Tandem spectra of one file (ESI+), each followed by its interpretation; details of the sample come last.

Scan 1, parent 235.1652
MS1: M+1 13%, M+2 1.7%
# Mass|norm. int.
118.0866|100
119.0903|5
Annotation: Composition C10H23N2O4+; not identified further. (p = 0.97). Elutes at 8.1 min. Collision energy 20.
Assigned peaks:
- 118.0866 C5H12NO2+ (C5H11NO2 lost)

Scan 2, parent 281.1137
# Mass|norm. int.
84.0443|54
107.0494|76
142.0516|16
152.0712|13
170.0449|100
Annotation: Likely formula C13H16N2O5 ([M+H]+, ion C13H17N2O5+). (p = 0.96). Elutes at 5.4 min. Collision energy 20.
Assigned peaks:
- 84.0443 C4H6NO+ (C9H11NO4 lost)
- 107.0494 C7H7O+ (C6H10N2O4 lost)
- 142.0516 C6H8NO3+ (C7H9NO2 lost)
- 152.0712 C8H10NO2+ (C5H7NO3 lost)
- 170.0449 C7H8NO4+ (C6H9NO lost)
Chance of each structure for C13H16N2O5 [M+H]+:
- 5-amino-5-oxo-2-[(2-phenoxyacetyl)amino]pentanoic acid, NC(=O)CCC(NC(=O)COc1ccccc1)C(=O)O (in silico): 0.22
- none of these: 0.78

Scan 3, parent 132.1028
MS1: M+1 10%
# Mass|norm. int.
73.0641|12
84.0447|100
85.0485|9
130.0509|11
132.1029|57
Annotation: Composition C6H14NO2+; not identified further. (p = 0.93). Elutes at 7.8 min. Collision energy 20.
Assigned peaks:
- 73.0641 C4H9O+ (C2H5NO lost)
- 84.0447 C4H6NO+ (C2H8O lost)
- 132.1029 precursor
Chance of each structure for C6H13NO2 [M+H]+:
- Leucine, CC(C)CC(N)C(=O)O: 0.13
- Aminocaproic acid, NCCCCCC(=O)O: 0.06
- Isoleucine, CCC(C)C(N)C(=O)O: 0.05
- none of these: 0.76

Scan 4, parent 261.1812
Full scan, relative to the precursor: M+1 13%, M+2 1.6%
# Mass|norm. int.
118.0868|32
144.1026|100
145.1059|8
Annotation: Composition C12H25N2O4+; not identified further. (p = 0.95). Elutes at 8.1 min. Collision energy 20.
Assigned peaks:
- 118.0868 C5H12NO2+ (C7H13NO2 lost)
- 144.1026 C7H14NO2+ (C5H11NO2 lost)

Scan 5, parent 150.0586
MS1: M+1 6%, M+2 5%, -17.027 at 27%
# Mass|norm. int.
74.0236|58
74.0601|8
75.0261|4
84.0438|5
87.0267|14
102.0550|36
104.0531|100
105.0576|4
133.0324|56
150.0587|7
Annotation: C5H11NO2S, [M+H]+: Methionine or an isomer (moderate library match). CSCCC(N)C(=O)O. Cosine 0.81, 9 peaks. Elutes at 9.3 min. Collision energy 20.
Assigned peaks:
- 74.0236 C2H4NO2+ (C3H8S lost)
- 74.0601 C3H8NO+ (C2H4OS lost)
- 84.0438 C4H6NO+ (CH6OS lost)
- 87.0267 C4H7S+ (CH5NO2 lost)
- 102.0550 C4H8NO2+ (CH4S lost)
- 104.0531 C4H10NS+ (CH2O2 lost)
- 133.0324 C5H9O2S+ (NH3 lost)
- 150.0587 precursor

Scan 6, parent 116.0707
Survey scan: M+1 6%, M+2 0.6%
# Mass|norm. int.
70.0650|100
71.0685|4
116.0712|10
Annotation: Composition C5H10NO2+; not identified further. Class: Carboxylic acids and derivatives. May be an in-source fragment. (p = 1.00). Elutes at 9.1 min. Collision energy 20.
Assigned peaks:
- 70.0650 C4H8N+ (CH2O2 lost)
- 116.0712 precursor

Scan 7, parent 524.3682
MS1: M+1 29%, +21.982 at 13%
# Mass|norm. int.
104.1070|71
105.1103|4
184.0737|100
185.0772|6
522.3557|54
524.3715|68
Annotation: Composition C26H55NO7P+; not identified further. (p = 1.00). Elutes at 5.8 min. Collision energy 20.
Assigned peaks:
- 104.1070 C5H14NO+
- 184.0737 C5H15NO4P+
- 524.3715 precursor

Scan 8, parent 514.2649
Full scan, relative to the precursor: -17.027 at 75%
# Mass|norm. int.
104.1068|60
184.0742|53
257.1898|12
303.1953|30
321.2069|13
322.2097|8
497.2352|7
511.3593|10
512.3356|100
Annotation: Unassigned. Elutes at 6.1 min. Collision energy 20.

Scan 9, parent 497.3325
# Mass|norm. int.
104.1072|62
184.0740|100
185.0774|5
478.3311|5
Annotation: Unassigned. Elutes at 6.3 min. Collision energy 20.

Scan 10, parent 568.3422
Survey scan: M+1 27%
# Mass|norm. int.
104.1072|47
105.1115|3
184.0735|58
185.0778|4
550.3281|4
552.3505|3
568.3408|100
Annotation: Level 3: LPC 22:6 | C30H50NO7P | [M+H]+. Elutes at 5.6 min. Collision energy 20.
Assigned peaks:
- 104.1072 C5H14NO+
- 184.0735 C5H15NO4P+
- 550.3281 C30H49NO6P+ (H2O lost)
- 568.3408 precursor

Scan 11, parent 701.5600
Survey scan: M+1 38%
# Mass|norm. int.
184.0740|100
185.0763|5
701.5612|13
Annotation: Level 3: SM 34:2;O2 | C39H77N2O6P | [M+H]+. Elutes at 6.1 min. Collision energy 20.
Assigned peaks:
- 184.0740 C5H15NO4P+
- 701.5612 precursor

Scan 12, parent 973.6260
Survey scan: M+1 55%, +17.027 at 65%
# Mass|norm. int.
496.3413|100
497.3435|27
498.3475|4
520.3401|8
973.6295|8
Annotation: Unassigned. Elutes at 5.7 min. Collision energy 20.

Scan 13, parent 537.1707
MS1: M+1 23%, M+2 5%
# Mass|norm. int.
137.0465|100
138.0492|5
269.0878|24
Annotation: Composition C20H25N8O10+; not identified further. (p = 0.99). Elutes at 7.7 min. Collision energy 20.
Assigned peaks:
- 137.0465 C5H5N4O+
Chance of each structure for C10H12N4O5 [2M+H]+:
- Inosine, O=c1nc[nH]c2c1ncn2C1OC(CO)C(O)C1O: 0.30
- Allopurinol riboside, OCC1OC(n2ncc3c(O)ncnc32)C(O)C1O: 0.05
- none of these: 0.65

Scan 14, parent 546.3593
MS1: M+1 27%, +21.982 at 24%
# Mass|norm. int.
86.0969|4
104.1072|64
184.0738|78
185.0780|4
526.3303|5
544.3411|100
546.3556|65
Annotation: lysophosphatidylcholine; LPC 20:3; C28H52NO7P; [M+H]+. Elutes at 6.3 min. Collision energy 20.
Assigned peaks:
- 86.0969 C5H12N+
- 104.1072 C5H14NO+
- 184.0738 C5H15NO4P+
- 546.3556 precursor

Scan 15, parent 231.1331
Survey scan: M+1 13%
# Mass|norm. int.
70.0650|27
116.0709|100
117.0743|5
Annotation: Composition C10H19N2O4+; not identified further. (p = 1.00). Elutes at 9.1 min. Collision energy 20.
Assigned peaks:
- 70.0650 C4H8N+ (C6H11NO4 lost)
- 116.0709 C5H10NO2+ (C5H9NO2 lost)

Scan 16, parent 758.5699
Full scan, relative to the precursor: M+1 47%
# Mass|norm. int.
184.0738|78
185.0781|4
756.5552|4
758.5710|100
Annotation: Likely formula C42H80NO8P ([M+H]+, ion C42H81NO8P+). Class: Glycerophospholipids. (p = 0.91). Elutes at 8.3 min. Collision energy 20.
Assigned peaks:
- 184.0738 C5H15NO4P+
- 758.5710 precursor

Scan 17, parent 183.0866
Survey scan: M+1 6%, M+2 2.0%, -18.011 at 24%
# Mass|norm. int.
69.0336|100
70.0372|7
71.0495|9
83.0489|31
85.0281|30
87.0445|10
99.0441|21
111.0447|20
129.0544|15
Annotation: Tentative: Mannitol (C6H14O6, [M+H]+), OCC(O)C(O)C(O)C(O)CO, or a close isomer. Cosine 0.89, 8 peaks. Elutes at 9.3 min. Collision energy 20.
Assigned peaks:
- 69.0336 C4H5O+ (C2H10O5 lost)
- 71.0495 C4H7O+ (C2H8O5 lost)
- 83.0489 C5H7O+ (CH8O5 lost)
- 85.0281 C4H5O2+ (C2H10O4 lost)
- 87.0445 C4H7O2+ (C2H8O4 lost)
- 99.0441 C5H7O2+ (CH8O4 lost)
- 111.0447 C6H7O2+ (H8O4 lost)
- 129.0544 C6H9O3+ (3 H2O lost)

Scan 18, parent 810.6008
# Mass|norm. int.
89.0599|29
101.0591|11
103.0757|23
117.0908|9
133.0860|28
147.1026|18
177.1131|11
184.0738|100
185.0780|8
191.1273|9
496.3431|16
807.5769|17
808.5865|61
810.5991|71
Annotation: Likely formula C46H84NO8P ([M+H]+, ion C46H85NO8P+). Class: Glycerophospholipids. (p = 1.00). Elutes at 5.5 min. Collision energy 20.
Assigned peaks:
- 101.0591 C5H9O2+
- 103.0757 C5H11O2+
- 117.0908 C6H13O2+
- 147.1026 C7H15O3+
- 184.0738 C5H15NO4P+
- 191.1273 C9H19O4+
- 496.3431 C24H51NO7P+
- 810.5991 precursor

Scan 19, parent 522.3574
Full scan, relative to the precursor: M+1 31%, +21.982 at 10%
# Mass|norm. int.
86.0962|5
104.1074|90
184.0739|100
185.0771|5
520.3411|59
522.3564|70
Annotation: [M+H]+ of LPC 18:1, C26H52NO7P (rule-based lipid annotation). The chain is known only by its carbons and double bonds. Elutes at 7.6 min. Collision energy 20.
Assigned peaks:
- 86.0962 C5H12N+
- 104.1074 C5H14NO+
- 184.0739 C5H15NO4P+
- 522.3564 precursor

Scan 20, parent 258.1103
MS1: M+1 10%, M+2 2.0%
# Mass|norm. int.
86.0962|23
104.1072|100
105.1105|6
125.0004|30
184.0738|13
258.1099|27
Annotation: Level 2: Glycero-3-phosphocholine | C8H20NO6P | [M+H]+ | C[N+](C)(C)CCOP(=O)([O-])OCC(O)CO. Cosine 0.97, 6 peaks. Elutes at 9.5 min. Collision energy 20.
Assigned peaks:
- 86.0962 C5H12N+ (C3H9O6P lost)
- 104.1072 C5H14NO+ (C3H7O5P lost)
- 125.0004 C2H6O4P+ (C6H15NO2 lost)
- 184.0738 C5H15NO4P+ (C3H6O2 lost)
- 258.1099 precursor

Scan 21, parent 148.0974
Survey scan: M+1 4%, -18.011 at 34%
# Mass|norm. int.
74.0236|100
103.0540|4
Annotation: Composition C6H14NO3+; not identified further. (p = 1.00). Elutes at 9.2 min. Collision energy 20.
Assigned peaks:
- 74.0236 C2H4NO2+ (C4H10O lost)

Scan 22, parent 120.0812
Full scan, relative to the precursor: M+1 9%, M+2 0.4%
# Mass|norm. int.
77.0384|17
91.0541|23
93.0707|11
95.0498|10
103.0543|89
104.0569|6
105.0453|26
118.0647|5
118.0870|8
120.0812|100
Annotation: Composition C8H10N+; not identified further. May be an in-source fragment. (p = 1.00). Elutes at 8.9 min. Collision energy 20.
Assigned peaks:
- 77.0384 C6H5+ (C2H5N lost)
- 91.0541 C7H7+ (CH3N lost)
- 93.0707 C7H9+ (HCN lost)
- 103.0543 C8H7+ (NH3 lost)
- 120.0812 precursor

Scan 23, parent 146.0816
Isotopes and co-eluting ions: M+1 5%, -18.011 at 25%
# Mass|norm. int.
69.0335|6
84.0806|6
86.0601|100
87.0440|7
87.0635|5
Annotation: Level 2: 4-acetamidobutanoate | C6H11NO3 | [M+H]+ | CC(=O)NCCCC(=O)O. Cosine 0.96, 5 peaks. Elutes at 5.6 min. Collision energy 20.
Assigned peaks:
- 69.0335 C4H5O+ (C2H7NO2 lost)
- 86.0601 C4H8NO+ (C2H4O2 lost)
- 87.0440 C4H7O2+ (C2H5NO lost)

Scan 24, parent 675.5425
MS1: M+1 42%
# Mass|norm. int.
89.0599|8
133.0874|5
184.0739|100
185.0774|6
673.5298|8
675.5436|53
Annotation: SM 32:1;O2, C37H75N2O6P, [M+H]+; sphingomyelin by its class-specific fragments. Only the total of carbons and double bonds is known. Elutes at 5.6 min. Collision energy 20.
Assigned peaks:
- 184.0739 C5H15NO4P+
- 675.5436 precursor

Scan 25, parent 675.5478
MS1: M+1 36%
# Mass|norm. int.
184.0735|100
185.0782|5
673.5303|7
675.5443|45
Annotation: Likely formula C37H75N2O6P ([M+H]+, ion C37H76N2O6P+). (p = 0.96). Elutes at 6.5 min. Collision energy 20.
Assigned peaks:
- 184.0735 C5H15NO4P+
- 675.5443 precursor

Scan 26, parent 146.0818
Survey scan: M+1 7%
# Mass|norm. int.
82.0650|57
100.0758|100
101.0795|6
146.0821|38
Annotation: Likely formula C6H11NO3 ([M+H]+, ion C6H12NO3+). Class: Carboxylic acids and derivatives. (p = 0.99). Elutes at 8.7 min. Collision energy 20.
Assigned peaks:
- 82.0650 C5H8N+ (CH2O2 + H2O lost)
- 100.0758 C5H10NO+ (CH2O2 lost)
- 146.0821 precursor
Chance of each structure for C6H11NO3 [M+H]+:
- CN1CC(O)CC1C(=O)O: 0.30
- O=C(O)C1CCC(O)CN1: 0.09
- none of these: 0.61

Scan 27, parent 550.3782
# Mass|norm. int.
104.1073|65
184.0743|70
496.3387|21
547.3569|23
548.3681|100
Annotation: No annotation. Elutes at 5.9 min. Collision energy 20.

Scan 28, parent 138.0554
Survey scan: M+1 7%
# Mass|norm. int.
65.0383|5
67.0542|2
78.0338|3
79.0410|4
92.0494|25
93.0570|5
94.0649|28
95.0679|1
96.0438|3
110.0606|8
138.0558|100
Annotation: Composition C7H8NO2+; not identified further. (p = 1.00). Elutes at 8.6 min. Collision energy 20.
Assigned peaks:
- 65.0383 C5H5+ (C2H3NO2 lost)
- 67.0542 C5H7+ (C2HNO2 lost)
- 78.0338 C5H4N+ (C2H4O2 lost)
- 92.0494 C6H6N+ (CH2O2 lost)
- 94.0649 C6H8N+ (CO2 lost)
- 96.0438 C5H6NO+ (C2H2O lost)
- 110.0606 C6H8NO+ (CO lost)
- 138.0558 precursor

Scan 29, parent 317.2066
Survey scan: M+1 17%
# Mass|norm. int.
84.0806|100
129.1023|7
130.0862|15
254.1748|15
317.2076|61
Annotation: Likely formula C15H28N2O5 ([M+H]+, ion C15H29N2O5+). Class: Carboxylic acids and derivatives. (p = 1.00). Elutes at 8.4 min. Collision energy 20.
Assigned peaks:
- 84.0806 C5H10N+
- 129.1023 C6H13N2O+ (C9H16O4 lost)
- 130.0862 C6H12NO2+ (C9H17NO3 lost)
- 254.1748 C14H24NO3+ (CH5NO2 lost)
- 317.2076 precursor
Chance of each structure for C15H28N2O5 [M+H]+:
- 9-[[(5S)-5-amino-5-carboxypentyl]amino]-9-oxononanoic acid, NC(CCCCNC(=O)CCCCCCCC(=O)O)C(=O)O: 0.34
- 9-[[(1S)-5-amino-1-carboxypentyl]amino]-9-oxononanoic acid, NCCCCC(NC(=O)CCCCCCCC(=O)O)C(=O)O (in silico): 0.13
- none of these: 0.53

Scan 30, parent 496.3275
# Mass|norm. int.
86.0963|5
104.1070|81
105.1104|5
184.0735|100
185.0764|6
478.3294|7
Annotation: No confident match or formula. Elutes at 6.9 min. Collision energy 20.

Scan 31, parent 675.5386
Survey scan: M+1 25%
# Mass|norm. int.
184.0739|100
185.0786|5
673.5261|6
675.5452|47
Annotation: Likely formula C37H75N2O6P ([M+H]+, ion C37H76N2O6P+). (p = 0.96). Elutes at 6.5 min. Collision energy 20.
Assigned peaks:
- 184.0739 C5H15NO4P+
- 675.5452 precursor

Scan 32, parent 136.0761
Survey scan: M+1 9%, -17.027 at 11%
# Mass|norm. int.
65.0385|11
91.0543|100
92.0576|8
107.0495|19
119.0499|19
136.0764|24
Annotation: Composition C8H10NO+; not identified further. May be an in-source fragment. (p = 1.00). Elutes at 9.5 min. Collision energy 20.
Assigned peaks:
- 65.0385 C5H5+ (C3H5NO lost)
- 91.0543 C7H7+ (CH3NO lost)
- 107.0495 C7H7O+ (CH3N lost)
- 119.0499 C8H7O+ (NH3 lost)
- 136.0764 precursor

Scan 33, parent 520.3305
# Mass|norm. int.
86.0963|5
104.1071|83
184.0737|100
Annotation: No annotation. Elutes at 6.5 min. Collision energy 20.

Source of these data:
Source: Homo sapiens
Instrument: Bruker Impact II QqTOF
Material: serum
Clinical group: compensated NAFLD-related cirrhosis
Method: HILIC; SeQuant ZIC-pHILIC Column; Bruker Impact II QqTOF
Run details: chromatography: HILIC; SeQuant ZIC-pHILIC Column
Study: Cirrhosis-related metabolomics study
